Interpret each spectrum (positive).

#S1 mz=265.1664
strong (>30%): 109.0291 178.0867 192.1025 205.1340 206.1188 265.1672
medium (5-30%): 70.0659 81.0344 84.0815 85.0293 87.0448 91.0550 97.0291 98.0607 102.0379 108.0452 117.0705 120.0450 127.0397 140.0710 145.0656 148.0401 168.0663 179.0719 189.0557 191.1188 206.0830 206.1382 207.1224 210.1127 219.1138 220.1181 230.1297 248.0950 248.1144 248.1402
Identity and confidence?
Best formula C13H20N4O2 as [M+H]+; not identified further. It comes off at 7.7 min.
Peak formulas, by exact mass: m/z 265.1672 C13H21N4O2+ precursor | m/z 248.1402 C13H18N3O2+ (NH3 lost) | m/z 230.1297 C13H16N3O+ (H2O + NH3 lost) | m/z 219.1138 C12H15N2O2+ (CH6N2 lost) | m/z 210.1127 C9H14N4O2+• | m/z 206.1188 C12H16NO2+ (CH5N3 lost) | m/z 205.1340 C12H17N2O+ (CH4N2O lost) | m/z 192.1025 C11H14NO2+ (C2H7N3 lost) | m/z 191.1188 C11H15N2O+ (C2H6N2O lost) | m/z 178.0867 C10H12NO2+ (C3H9N3 lost) | m/z 148.0401 C8H6NO2+ | m/z 145.0656 C10H9O+ | m/z 140.0710 C7H10NO2+ | m/z 120.0450 C7H6NO+ | m/z 117.0705 C9H9+ | m/z 109.0291 C6H5O2+ | m/z 108.0452 C6H6NO+ | m/z 98.0607 C5H8NO+ | m/z 97.0291 C5H5O2+ | m/z 91.0550 C7H7+ | m/z 87.0448 C4H7O2+ | m/z 85.0293 C4H5O2+ | m/z 84.0815 C5H10N+ | m/z 81.0344 C5H5O+ | m/z 70.0659 C4H8N+

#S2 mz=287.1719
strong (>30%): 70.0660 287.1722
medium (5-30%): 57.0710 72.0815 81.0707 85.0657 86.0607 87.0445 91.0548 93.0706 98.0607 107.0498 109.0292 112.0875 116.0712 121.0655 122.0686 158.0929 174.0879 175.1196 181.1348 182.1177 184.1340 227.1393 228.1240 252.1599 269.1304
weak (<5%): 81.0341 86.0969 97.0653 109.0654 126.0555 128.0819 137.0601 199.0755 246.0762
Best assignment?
Ion C12H23N4O4+, likely [M+H]+ of C12H22N4O4; structure open. Likely class: Carboxylic acids and derivatives. Confidence 0.98. It comes off at 7.8 min.
Peak formulas, by exact mass: m/z 287.1722 C12H23N4O4+ precursor | m/z 252.1599 C12H20N4O2+• | m/z 228.1240 C11H18NO4+ (CH5N3 lost) | m/z 227.1393 C11H19N2O3+ (CH4N2O lost) | m/z 184.1340 C10H18NO2+ | m/z 182.1177 C10H16NO2+ | m/z 181.1348 C10H17N2O+ | m/z 175.1196 C6H15N4O2+ | m/z 174.0879 C6H12N3O3+ | m/z 158.0929 C6H12N3O2+ | m/z 137.0601 C8H9O2+ | m/z 128.0819 C5H10N3O+ | m/z 126.0555 C6H8NO2+ | m/z 121.0655 C8H9O+ | m/z 116.0712 C5H10NO2+ | m/z 112.0875 C5H10N3+ | m/z 109.0654 C7H9O+ | m/z 109.0292 C6H5O2+ | m/z 107.0498 C7H7O+ | m/z 98.0607 C5H8NO+ | m/z 97.0653 C6H9O+ | m/z 93.0706 C7H9+ | m/z 91.0548 C7H7+ | m/z 87.0445 C4H7O2+ | m/z 86.0969 C5H12N+ | m/z 86.0607 C4H8NO+ | m/z 85.0657 C5H9O+ | m/z 81.0707 C6H9+ | m/z 81.0341 C5H5O+ | m/z 72.0815 C4H10N+ | m/z 70.0660 C4H8N+ | m/z 57.0710 C4H9+

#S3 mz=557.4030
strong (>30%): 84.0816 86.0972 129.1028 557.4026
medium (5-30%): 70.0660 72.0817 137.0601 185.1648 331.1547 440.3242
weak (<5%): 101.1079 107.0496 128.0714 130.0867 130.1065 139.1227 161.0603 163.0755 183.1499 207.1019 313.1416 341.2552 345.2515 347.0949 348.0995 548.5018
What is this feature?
Ion C27H53N6O6+, likely [M+H]+ of C27H52N6O6; structure open. Confidence 0.98. It comes off at 7.8 min.
Peak formulas, by exact mass: m/z 557.4026 C27H53N6O6+ precursor | m/z 440.3242 C22H42N5O4+ | m/z 137.0601 C8H9O2+ | m/z 129.1028 C6H13N2O+ | m/z 107.0496 C7H7O+ | m/z 86.0972 C5H12N+ | m/z 84.0816 C5H10N+ | m/z 72.0817 C4H10N+ | m/z 70.0660 C4H8N+

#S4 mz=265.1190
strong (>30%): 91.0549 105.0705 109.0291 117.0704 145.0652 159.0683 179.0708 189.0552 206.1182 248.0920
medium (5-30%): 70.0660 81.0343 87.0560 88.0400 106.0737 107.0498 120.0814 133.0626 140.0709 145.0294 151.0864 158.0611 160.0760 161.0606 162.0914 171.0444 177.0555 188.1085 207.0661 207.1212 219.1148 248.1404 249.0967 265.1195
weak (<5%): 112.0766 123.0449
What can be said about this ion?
Ion formula C13H17N2O4+; adduct and structure open. Confidence 0.98. It comes off at 7.8 min.
Peak formulas, by exact mass: m/z 265.1195 C13H17N2O4+ precursor | m/z 248.0920 C13H14NO4+ (NH3 lost) | m/z 219.1148 C12H15N2O2+ (CH2O2 lost) | m/z 207.0661 C11H11O4+ (C2H6N2 lost) | m/z 206.1182 C12H16NO2+ (CHNO2 lost) | m/z 189.0552 C11H9O3+ (C2H8N2O lost) | m/z 188.1085 C12H14NO+ (CH3NO3 lost) | m/z 179.0708 C10H11O3+ (C3H6N2O lost) | m/z 177.0555 C10H9O3+ (C3H8N2O lost) | m/z 171.0444 C11H7O2+ (C2H10N2O2 lost) | m/z 162.0914 C10H12NO+ | m/z 161.0606 C10H9O2+ | m/z 160.0760 C10H10NO+ | m/z 159.0683 C10H9NO+• | m/z 158.0611 C10H8NO+ | m/z 151.0864 C8H11N2O+ | m/z 145.0652 C10H9O+ | m/z 145.0294 C9H5O2+ | m/z 140.0709 C7H10NO2+ | m/z 123.0449 C7H7O2+ | m/z 120.0814 C8H10N+ | m/z 117.0704 C9H9+ | m/z 112.0766 C6H10NO+ | m/z 109.0291 C6H5O2+ | m/z 107.0498 C7H7O+ | m/z 105.0705 C8H9+ | m/z 91.0549 C7H7+ | m/z 88.0400 C3H6NO2+ | m/z 87.0560 C3H7N2O+ | m/z 81.0343 C5H5O+ | m/z 70.0660 C4H8N+

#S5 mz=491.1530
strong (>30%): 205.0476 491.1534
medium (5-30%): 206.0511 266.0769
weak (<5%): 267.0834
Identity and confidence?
Ion C22H28NaO11+, likely [M+Na]+ of C22H28O11; structure open. Confidence 0.95. It comes off at 7.9 min.
Peak formulas, by exact mass: m/z 491.1534 C22H28NaO11+ precursor | m/z 205.0476 C9H10NaO4+
Candidates for C22H28O11 [M+Na]+, with the chance of each: 0.19 COc1cc(C(=O)C(CO)Oc2c(OC)cc(C(O)C(O)CO)cc2OC)cc(OC)c1O (in silico) | 0.81 none of these

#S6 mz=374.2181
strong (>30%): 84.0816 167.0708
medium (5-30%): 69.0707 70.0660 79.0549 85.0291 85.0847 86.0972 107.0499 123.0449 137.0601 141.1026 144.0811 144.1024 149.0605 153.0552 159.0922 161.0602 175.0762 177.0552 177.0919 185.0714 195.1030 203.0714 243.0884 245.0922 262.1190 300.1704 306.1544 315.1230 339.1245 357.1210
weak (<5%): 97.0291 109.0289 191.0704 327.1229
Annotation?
Ion formula C18H32NO7+; adduct and structure open. Another ion of the same compound would help confirm this. Confidence 0.94. It comes off at 8.0 min.
Peak formulas, by exact mass: m/z 243.0884 C11H15O6+ | m/z 203.0714 C12H11O3+ | m/z 195.1030 C11H15O3+ | m/z 177.0919 C11H13O2+ | m/z 177.0552 C10H9O3+ | m/z 175.0762 C11H11O2+ | m/z 167.0708 C9H11O3+ | m/z 161.0602 C10H9O2+ | m/z 153.0552 C8H9O3+ | m/z 149.0605 C9H9O2+ | m/z 144.1024 C7H14NO2+ | m/z 144.0811 C10H10N+ | m/z 137.0601 C8H9O2+ | m/z 123.0449 C7H7O2+ | m/z 107.0499 C7H7O+ | m/z 86.0972 C5H12N+ | m/z 85.0291 C4H5O2+ | m/z 84.0816 C5H10N+ | m/z 79.0549 C6H7+ | m/z 70.0660 C4H8N+ | m/z 69.0707 C5H9+

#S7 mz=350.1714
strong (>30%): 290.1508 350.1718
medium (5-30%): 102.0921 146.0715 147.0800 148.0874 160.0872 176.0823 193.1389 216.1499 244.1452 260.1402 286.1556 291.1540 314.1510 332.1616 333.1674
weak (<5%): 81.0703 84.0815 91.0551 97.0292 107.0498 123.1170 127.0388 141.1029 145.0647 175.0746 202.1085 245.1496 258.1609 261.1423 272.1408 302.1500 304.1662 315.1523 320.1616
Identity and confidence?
Best ion formula, uncertain: C17H24N3O5+. Confidence 0.59. It comes off at 8.0 min.
Peak formulas, by exact mass: m/z 350.1718 C17H24N3O5+ precursor | m/z 332.1616 C17H22N3O4+ (H2O lost) | m/z 314.1510 C17H20N3O3+ (2 H2O lost) | m/z 304.1662 C16H22N3O3+ (CH2O2 lost) | m/z 290.1508 C15H20N3O3+ (C2H4O2 lost) | m/z 286.1556 C16H20N3O2+ (CH2O2 + H2O lost) | m/z 260.1402 C14H18N3O2+ (C3H6O3 lost) | m/z 258.1609 C15H20N3O+ (C2H4O4 lost) | m/z 244.1452 C14H18N3O+ | m/z 216.1499 C13H18N3+ | m/z 176.0823 C9H10N3O+ | m/z 160.0872 C9H10N3+ | m/z 148.0874 C8H10N3+ | m/z 146.0715 C8H8N3+ | m/z 107.0498 C7H7O+ | m/z 102.0921 C5H12NO+ | m/z 91.0551 C7H7+

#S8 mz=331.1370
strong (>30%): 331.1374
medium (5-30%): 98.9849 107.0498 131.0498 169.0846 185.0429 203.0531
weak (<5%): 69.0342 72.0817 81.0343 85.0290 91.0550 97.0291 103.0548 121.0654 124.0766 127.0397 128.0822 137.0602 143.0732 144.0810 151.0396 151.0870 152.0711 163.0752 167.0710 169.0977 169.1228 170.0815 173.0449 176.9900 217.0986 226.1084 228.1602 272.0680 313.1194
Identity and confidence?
Ion C13H24NaO8+, likely [M+Na]+ of C13H24O8; structure open. Confidence 0.98. It comes off at 8.0 min.
Peak formulas, by exact mass: m/z 331.1374 C13H24NaO8+ precursor | m/z 203.0531 C6H12NaO6+ | m/z 185.0429 C6H10NaO5+ | m/z 173.0449 C7H9O5+ | m/z 169.1228 C10H17O2+ | m/z 169.0846 C7H14NaO3+ | m/z 167.0710 C9H11O3+ | m/z 163.0752 C10H11O2+ | m/z 151.0396 C8H7O3+ | m/z 137.0602 C8H9O2+ | m/z 131.0498 C9H7O+ | m/z 127.0397 C6H7O3+ | m/z 121.0654 C8H9O+ | m/z 107.0498 C7H7O+ | m/z 103.0548 C8H7+ | m/z 97.0291 C5H5O2+ | m/z 91.0550 C7H7+ | m/z 85.0290 C4H5O2+ | m/z 81.0343 C5H5O+ | m/z 69.0342 C4H5O+

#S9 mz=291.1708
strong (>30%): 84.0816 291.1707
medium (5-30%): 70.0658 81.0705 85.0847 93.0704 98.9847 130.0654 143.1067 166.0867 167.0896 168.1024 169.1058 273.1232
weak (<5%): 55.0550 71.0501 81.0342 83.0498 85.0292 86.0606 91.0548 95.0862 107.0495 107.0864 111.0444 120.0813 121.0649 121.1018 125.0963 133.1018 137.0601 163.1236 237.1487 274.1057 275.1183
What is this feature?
Ion formula C16H23N2O3+; adduct and structure open. Confidence 0.94. It comes off at 8.2 min.
Peak formulas, by exact mass: m/z 291.1707 C16H23N2O3+ precursor | m/z 168.1024 C9H14NO2+ | m/z 166.0867 C9H12NO2+ | m/z 143.1067 C8H15O2+ | m/z 130.0654 C9H8N+ | m/z 93.0704 C7H9+ | m/z 84.0816 C5H10N+ | m/z 81.0705 C6H9+ | m/z 71.0501 C4H7O+ | m/z 70.0658 C4H8N+

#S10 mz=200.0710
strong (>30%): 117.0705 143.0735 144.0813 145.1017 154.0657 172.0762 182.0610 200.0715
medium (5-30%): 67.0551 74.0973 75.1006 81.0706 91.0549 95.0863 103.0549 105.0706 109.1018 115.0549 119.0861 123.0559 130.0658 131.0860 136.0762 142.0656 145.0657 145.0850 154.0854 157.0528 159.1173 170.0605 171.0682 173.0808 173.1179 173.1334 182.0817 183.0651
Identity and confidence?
Ion formula C12H10NO2+; adduct and structure open. Confidence 0.99. It comes off at 8.2 min.
Peak formulas, by exact mass: m/z 200.0715 C12H10NO2+ precursor | m/z 182.0610 C12H8NO+ (H2O lost) | m/z 172.0762 C11H10NO+ (CO lost) | m/z 171.0682 C11H9NO+• | m/z 170.0605 C11H8NO+ (CH2O lost) | m/z 154.0657 C11H8N+ (CH2O2 lost) | m/z 145.0657 C10H9O+ (C2HNO lost) | m/z 144.0813 C10H10N+ (C2O2 lost) | m/z 143.0735 C10H9N+• | m/z 142.0656 C10H8N+ (C2H2O2 lost) | m/z 130.0658 C9H8N+ (C3H2O2 lost) | m/z 117.0705 C9H9+ (C3HNO2 lost) | m/z 115.0549 C9H7+ (C3H3NO2 lost) | m/z 103.0549 C8H7+ (C4H3NO2 lost) | m/z 91.0549 C7H7+

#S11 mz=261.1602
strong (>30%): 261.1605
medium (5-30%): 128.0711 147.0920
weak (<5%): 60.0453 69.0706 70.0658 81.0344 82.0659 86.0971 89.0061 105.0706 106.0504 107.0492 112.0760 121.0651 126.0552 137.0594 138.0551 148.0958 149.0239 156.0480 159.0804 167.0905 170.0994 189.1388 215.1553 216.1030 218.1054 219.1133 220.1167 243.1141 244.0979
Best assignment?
Ion formula C15H21N2O2+; adduct and structure open. Confidence 0.97. It comes off at 8.2 min.
Peak formulas, by exact mass: m/z 261.1605 C15H21N2O2+ precursor | m/z 219.1133 C12H15N2O2+ (C3H6 lost) | m/z 218.1054 C12H14N2O2+• | m/z 216.1030 C13H14NO2+ (C2H7N lost) | m/z 215.1553 C14H19N2+ (CH2O2 lost) | m/z 189.1388 C12H17N2+ (C3H4O2 lost) | m/z 147.0920 C9H11N2+ | m/z 138.0551 C7H8NO2+ | m/z 128.0711 C6H10NO2+ | m/z 112.0760 C6H10NO+ | m/z 107.0492 C7H7O+ | m/z 105.0706 C8H9+ | m/z 86.0971 C5H12N+ | m/z 82.0659 C5H8N+ | m/z 81.0344 C5H5O+ | m/z 70.0658 C4H8N+ | m/z 69.0706 C5H9+ | m/z 60.0453 C2H6NO+

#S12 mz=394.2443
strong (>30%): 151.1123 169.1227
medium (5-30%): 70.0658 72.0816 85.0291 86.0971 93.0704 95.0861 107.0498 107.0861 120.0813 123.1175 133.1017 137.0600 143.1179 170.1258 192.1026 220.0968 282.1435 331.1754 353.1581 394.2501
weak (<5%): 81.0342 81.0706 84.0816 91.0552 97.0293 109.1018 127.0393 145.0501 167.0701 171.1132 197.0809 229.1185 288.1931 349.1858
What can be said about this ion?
Ion formula C18H36NO8+; adduct and structure open. Confidence 0.97. It comes off at 8.2 min.
Peak formulas, by exact mass: m/z 394.2501 C18H36NO8+ precursor | m/z 197.0809 C10H13O4+ | m/z 192.1026 C11H14NO2+ | m/z 169.1227 C10H17O2+ | m/z 151.1123 C10H15O+ | m/z 145.0501 C6H9O4+ | m/z 137.0600 C8H9O2+ | m/z 133.1017 C10H13+ | m/z 127.0393 C6H7O3+ | m/z 123.1175 C9H15+ | m/z 109.1018 C8H13+ | m/z 107.0861 C8H11+ | m/z 107.0498 C7H7O+ | m/z 95.0861 C7H11+ | m/z 93.0704 C7H9+ | m/z 85.0291 C4H5O2+ | m/z 81.0706 C6H9+

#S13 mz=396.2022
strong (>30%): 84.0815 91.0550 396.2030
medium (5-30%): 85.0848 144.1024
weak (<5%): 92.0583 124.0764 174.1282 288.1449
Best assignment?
Best ion formula, uncertain: C20H30NO7+. Confidence 0.72. It comes off at 8.2 min.
Peak formulas, by exact mass: m/z 396.2030 C20H30NO7+ precursor | m/z 288.1449 C13H22NO6+ | m/z 144.1024 C7H14NO2+ | m/z 91.0550 C7H7+ | m/z 84.0815 C5H10N+

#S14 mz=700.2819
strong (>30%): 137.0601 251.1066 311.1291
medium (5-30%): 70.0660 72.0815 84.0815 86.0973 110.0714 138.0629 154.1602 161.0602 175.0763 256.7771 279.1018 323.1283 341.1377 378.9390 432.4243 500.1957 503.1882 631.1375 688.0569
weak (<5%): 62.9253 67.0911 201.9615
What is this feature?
Ion formula C32H46NO16+; adduct and structure open. Likely class: 2-arylbenzofuran flavonoids. Confidence 1.00. It comes off at 8.3 min.
Peak formulas, by exact mass: m/z 311.1291 C19H19O4+ | m/z 175.0763 C11H11O2+ | m/z 161.0602 C10H9O2+ | m/z 154.1602 C10H20N+ | m/z 137.0601 C8H9O2+

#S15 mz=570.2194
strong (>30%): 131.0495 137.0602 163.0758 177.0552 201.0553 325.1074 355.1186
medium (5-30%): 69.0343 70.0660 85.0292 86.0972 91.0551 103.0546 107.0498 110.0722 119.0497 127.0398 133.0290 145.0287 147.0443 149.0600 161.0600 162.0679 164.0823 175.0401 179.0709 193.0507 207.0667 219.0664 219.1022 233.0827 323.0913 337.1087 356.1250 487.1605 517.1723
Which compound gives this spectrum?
Ion formula C26H36NO13+; adduct and structure open. Confidence 1.00. It comes off at 8.3 min.
Peak formulas, by exact mass: m/z 517.1723 C26H29O11+ (2 H2O + NH3 lost) | m/z 233.0827 C13H13O4+ | m/z 219.1022 C13H15O3+ | m/z 219.0664 C12H11O4+ | m/z 207.0667 C11H11O4+ | m/z 201.0553 C12H9O3+ | m/z 193.0507 C10H9O4+ | m/z 179.0709 C10H11O3+ | m/z 177.0552 C10H9O3+ | m/z 175.0401 C10H7O3+ | m/z 163.0758 C10H11O2+ | m/z 162.0679 C10H10O2+• | m/z 161.0600 C10H9O2+ | m/z 149.0600 C9H9O2+ | m/z 147.0443 C9H7O2+ | m/z 145.0287 C9H5O2+ | m/z 137.0602 C8H9O2+ | m/z 133.0290 C8H5O2+ | m/z 131.0495 C9H7O+ | m/z 127.0398 C6H7O3+ | m/z 119.0497 C8H7O+ | m/z 107.0498 C7H7O+ | m/z 103.0546 C8H7+ | m/z 91.0551 C7H7+ | m/z 85.0292 C4H5O2+ | m/z 69.0343 C4H5O+

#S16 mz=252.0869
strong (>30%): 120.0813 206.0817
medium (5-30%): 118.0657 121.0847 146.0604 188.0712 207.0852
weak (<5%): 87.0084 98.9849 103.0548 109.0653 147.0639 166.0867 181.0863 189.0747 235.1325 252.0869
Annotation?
Ion formula C12H14NO5+; adduct and structure open. Likely class: Carboxylic acids and derivatives. Confidence 1.00. It comes off at 8.3 min.
Peak formulas, by exact mass: m/z 252.0869 C12H14NO5+ precursor | m/z 206.0817 C11H12NO3+ (CH2O2 lost) | m/z 188.0712 C11H10NO2+ (CH2O2 + H2O lost) | m/z 146.0604 C9H8NO+ | m/z 120.0813 C8H10N+ | m/z 118.0657 C8H8N+

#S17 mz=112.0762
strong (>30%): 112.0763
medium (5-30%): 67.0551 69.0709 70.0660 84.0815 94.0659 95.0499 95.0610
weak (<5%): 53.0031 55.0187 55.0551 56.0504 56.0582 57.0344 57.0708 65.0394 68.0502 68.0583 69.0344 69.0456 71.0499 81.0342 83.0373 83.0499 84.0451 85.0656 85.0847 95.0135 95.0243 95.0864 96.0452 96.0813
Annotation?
Ion formula C6H10NO+; adduct and structure open. Confidence 1.00. It comes off at 8.4 min.
Peak formulas, by exact mass: m/z 112.0763 C6H10NO+ precursor | m/z 95.0499 C6H7O+ (NH3 lost) | m/z 94.0659 C6H8N+ (H2O lost) | m/z 85.0656 C5H9O+ (HCN lost) | m/z 84.0815 C5H10N+ (CO lost) | m/z 84.0451 C4H6NO+ (C2H4 lost) | m/z 83.0499 C5H7O+ (CH3N lost) | m/z 71.0499 C4H7O+ (C2H3N lost) | m/z 70.0660 C4H8N+ (C2H2O lost) | m/z 69.0709 C5H9+ (HNCO lost) | m/z 69.0344 C4H5O+ (C2H5N lost) | m/z 68.0502 C4H6N+ (C2H4O lost) | m/z 67.0551 C5H7+ (CH3NO lost) | m/z 65.0394 C5H5+ (CH5NO lost) | m/z 57.0344 C3H5O+ (C3H5N lost) | m/z 56.0504 C3H6N+ (C3H4O lost) | m/z 55.0551 C4H7+ (C2H3NO lost) | m/z 55.0187 C3H3O+ (C3H7N lost)
Candidates, with the chance of each: 0.18 vigabatrin, C=CC(N)CCC(=O)O as [M+H-H2O]+ | 0.10 1,2,3,6-tetrahydroazepin-7-one, O=C1CC=CCCN1 as [M+H]+ | 0.07 4-methyl-2,5-dihydro-1H-pyridin-6-one, CC1=CCNC(=O)C1 as [M+H]+ | 0.03 4-prop-1-en-2-ylazetidin-2-one, C=C(C)C1CC(=O)N1 as [M+H]+ | 0.62 none of these

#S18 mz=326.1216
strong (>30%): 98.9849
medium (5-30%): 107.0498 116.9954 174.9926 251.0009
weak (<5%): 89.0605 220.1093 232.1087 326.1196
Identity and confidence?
Ion C13H21NNaO7+, likely [M+Na]+ of C13H21NO7; structure open. Likely class: Carboxylic acids and derivatives. Another ion of the same compound would help confirm this. Confidence 0.93. It comes off at 8.4 min.
Peak formulas, by exact mass: m/z 326.1196 C13H21NNaO7+ precursor | m/z 107.0498 C7H7O+

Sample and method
Sample origin: Cyrtopodium glutiniferum
Instrument: Q Exactive Plus
Preparation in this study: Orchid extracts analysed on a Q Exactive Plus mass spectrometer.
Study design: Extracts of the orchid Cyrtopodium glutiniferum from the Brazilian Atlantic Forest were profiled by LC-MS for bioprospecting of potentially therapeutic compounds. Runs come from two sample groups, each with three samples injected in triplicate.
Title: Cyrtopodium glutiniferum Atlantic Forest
